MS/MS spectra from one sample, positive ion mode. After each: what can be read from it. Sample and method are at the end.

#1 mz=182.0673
+++ (over 40%):
154.0724 [C5H8N5O+]; 182.0672 [C6H8N5O2+ precursor]
++ (10 to 40%):
136.0757; 140.0454 [C5H6N3O2+]; 159.0132
+ (up to 10%):
81.0448; 86.0349; 122.0714; 126.0775; 137.0459; 141.0294; 176.9728
Result: The ion is C6H8N5O2+. Retention time: 0.4 min.
Structure candidates for C6H7N5O2 [M+H]+, most likely first: 2-amino-4a,5,7,8-tetrahydropteridine-4,6-dione, NC1=NC(=O)C2NC(=O)CNC2=N1 0.26; Nc1nc(=O)c2c(c(=O)[nH]1)NCN2 0.25; other 0.49

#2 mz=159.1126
+++ (over 40%):
100.0757 [C5H10NO+]
++ (10 to 40%):
84.0809 [C5H10N+]; 86.0965 [C5H12N+]; 142.1227
+ (up to 10%):
82.0653; 85.0842; 96.0808 [C6H10N+]; 111.0553 [C5H7N2O+]; 113.9637; 123.0553; 128.9506; 141.0658; 141.1021 [C7H13N2O+]; 142.0864 [C7H12NO2+]; 146.9611
Result: The ion is C7H15N2O2+. Retention time: 0.4 min.

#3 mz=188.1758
+++ (over 40%):
171.1492 [C9H19N2O+]; 188.1757 [C9H22N3O+ precursor]
++ (10 to 40%):
100.0757 [C5H10NO+ from *CCCN=C(C)O]; 114.0914 [C6H12NO+ from *CCCCN=C(C)O]
+ (up to 10%):
84.0809; 112.1121 [C7H14N+]; 117.1022 [C5H13N2O+]; 128.0707; 131.1180 [C6H15N2O+ from *NCCCCN=C(C)O]; 142.0691; 143.1178 [C7H15N2O+]; 170.1655 [C9H20N3+]
Result: Putatively N8-Acetylspermidine (C9H21N3O, [M+H]+): N(CCCN)CCCCN=C(C)O. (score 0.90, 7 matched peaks). Retention time: 0.4 min.

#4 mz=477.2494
+++ (over 40%):
477.2487 [C19H37N6O6S+ precursor]
++ (10 to 40%):
115.0867 [C5H11N2O+]; 188.1758 [C9H22N3O+]; 218.0961; 245.1973 [C11H25N4O2+]; 348.2074 [C14H30N5O3S+]; 459.2366
+ (up to 10%):
76.0216 [C2H6NS+]; 84.0441 [C4H6NO+]; 100.0754 [C5H10NO+]; 114.0913 [C6H12NO+]; 171.1493 [C9H19N2O+]; 201.0687 [C8H13N2O2S+]; 215.0481 [C8H11N2O3S+]; 239.1020 [C11H15N2O4+]; 246.2208; 284.1065 [C12H18N3O3S+]; 364.2339 [C18H30N5O3+]; 380.7705; 425.2525; 426.2361 [C19H32N5O6+]; 460.2226 [C19H34N5O6S+]
Result: Ion C19H37N6O6S+, likely [M+H]+ of C19H36N6O6S; structure open. Retention time: 0.4 min.
Structure candidates for C19H36N6O6S [M+H]+, most likely first: CC(=O)NCCCCNCCCNC(=O)CNC(=O)C(CS)NC(=O)CCC(N)C(=O)O (in silico) 0.13; other 0.87

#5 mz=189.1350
+++ (over 40%):
189.1348 [C7H17N4O2+ precursor]
++ (10 to 40%):
87.0792; 112.0870 [C5H10N3+]; 130.0863 [C6H12NO2+]; 130.0976 [C5H12N3O+]; 172.1081 [C7H14N3O2+]
+ (up to 10%):
84.0809 [C5H10N+]; 86.0716 [C3H8N3+]; 88.0759 [C4H10NO+]; 100.0756 [C5H10NO+]; 101.0948; 110.0712 [C5H8N3+]; 113.0711 [C5H9N2O+]; 114.0916; 114.1029 [C5H12N3+]; 119.0690; 126.0913; 129.0740; 129.1022 [C6H13N2O+]; 129.1135 [C5H13N4+]; 147.1128 [C6H15N2O2+]; 172.1528
Result: Ion C7H17N4O2+, likely [M+H]+ of C7H16N4O2; structure open. Retention time: 0.5 min.

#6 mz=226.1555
+++ (over 40%):
209.1286 [C11H17N2O2+]; 226.1556 [C11H20N3O2+ precursor]
++ (10 to 40%):
125.0710 [C6H9N2O+]; 209.0943; 212.0240
+ (up to 10%):
84.0446; 84.0809 [C5H10N+]; 129.1021; 136.0620; 181.0976 [C9H13N2O2+]; 181.1335; 184.9700; 203.0143
Result: The ion is C11H20N3O2+. Likely class: Carboxylic acids and derivatives. Retention time: 0.6 min.

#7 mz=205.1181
+++ (over 40%):
100.0757 [C5H10NO+]
++ (10 to 40%):
84.0809 [C5H10N+]; 130.0863 [C6H12NO2+]; 142.0863 [C7H12NO2+]; 159.1129 [C7H15N2O2+]; 163.1078 [C6H15N2O3+]; 205.1183 [C8H17N2O4+ precursor]
+ (up to 10%):
82.0653 [C5H8N+]; 128.0705 [C6H10NO2+]; 141.1022 [C7H13N2O+]; 145.0971 [C6H13N2O2+]
Result: Ion C8H17N2O4+, likely [M+H]+ of C8H16N2O4; structure open. Retention time: 0.6 min.
Structure candidates for C8H16N2O4 [M+H]+, most likely first: N(6)-acetyl-N(6)-hydroxy-lysine, CC(=O)N(O)CCCCC(N)C(=O)O 0.34; other 0.66

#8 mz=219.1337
+++ (over 40%):
100.0757 [C5H10NO+]; 172.9527
++ (10 to 40%):
84.0809 [C5H10N+]; 128.0706 [C6H10NO2+]; 130.0863 [C6H12NO2+]; 145.0973 [C6H13N2O2+]; 154.9419; 163.1078 [C6H15N2O3+]; 219.1339 [C9H19N2O4+ precursor]
+ (up to 10%):
82.0653 [C5H8N+]; 99.0916; 117.1023; 136.9312; 156.1019 [C8H14NO2+]; 173.1284 [C8H17N2O2+]; 190.9646; 195.9680
Result: Ion C9H19N2O4+, likely [M+H]+ of C9H18N2O4; structure open. Retention time: 0.6 min.
Structure candidates for C9H18N2O4 [M+H]+, most likely first: CCC(=O)N(O)CCCCC(N)C(=O)O (in silico) 0.16; other 0.84

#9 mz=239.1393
+++ (over 40%):
239.1390 [C12H19N2O3+ precursor]
++ (10 to 40%):
178.1227 [C11H16NO+]; 221.1287 [C12H17N2O2+]
+ (up to 10%):
97.0648 [C6H9O+]; 100.0755 [C5H10NO+]; 123.0803 [C8H11O+]; 124.0756 [C7H10NO+]; 136.0760 [C8H10NO+]; 150.0915 [C9H12NO+]; 152.1068 [C9H14NO+]; 155.0815 [C7H11N2O2+]; 160.1120 [C11H14N+]; 176.1072 [C11H14NO+]; 177.1146; 185.9008; 193.0975 [C10H13N2O2+]; 193.1331 [C11H17N2O+]; 194.1174 [C11H16NO2+]; 203.1170 [C12H15N2O+]; 203.9122; 215.9113; 233.9212
Result: Tentative composition C12H19N2O3+. Retention time: 0.7 min.

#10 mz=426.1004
+++ (over 40%):
321.0583 [C13H14NaO8+]; 426.1007 [C16H21NNaO11+ precursor]
++ (10 to 40%):
128.0321 [C3H7NNaO3+]; 339.0680 [C13H16NaO9+]
+ (up to 10%):
101.8609; 226.9237; 356.6869; 408.0896 [C16H19NNaO10+]
Result: Ion C16H21NNaO11+, likely [M+Na]+ of C16H21NO11; structure open. Retention time: 0.9 min.
Structure candidates for C16H21NO11 [M+Na]+, most likely first: O=C(NC(CO)C(=O)O)c1cc(C2OC(CO)C(O)C(O)C2O)cc(O)c1O 0.27; O=C(NC(CO)C(=O)O)c1cc(OC2OC(CO)C(O)C(O)C2O)ccc1O (in silico) 0.09; other 0.64

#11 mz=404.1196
+++ (over 40%):
299.0762 [C13H15O8+]
++ (10 to 40%):
140.0682; 179.0339 [C9H7O4+]
+ (up to 10%):
88.0393; 106.0500; 167.0338; 263.0547; 281.0659 [C13H13O7+]; 284.0770 [C12H14NO7+]
Result: The ion is C16H22NO11+. Retention time: 1.2 min.

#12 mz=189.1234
+++ (over 40%):
147.1128 [C6H15N2O2+]
++ (10 to 40%):
88.0758 [C4H10NO+]; 114.0913 [C6H12NO+]; 130.0863 [C6H12NO2+]; 189.1232 [C8H17N2O3+ precursor]
+ (up to 10%):
87.0919; 100.0757; 129.1022 [C6H13N2O+]
Result: Ion C8H17N2O3+, likely [M+H]+ of C8H16N2O3; structure open. Retention time: 1.3 min.
Structure candidates for C8H16N2O3 [M+H]+, most likely first: CC(=O)NCCCCN(O)C(C)=O (in silico) 0.12; other 0.88

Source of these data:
Species: Escherichia coli
Mass spectrometer: Q Exactive
Preparation in this study: Extracts of bacterial cultures analysed by LC-MS/MS on a Q Exactive for feature-based molecular networking.
Strain: Nissle
Project: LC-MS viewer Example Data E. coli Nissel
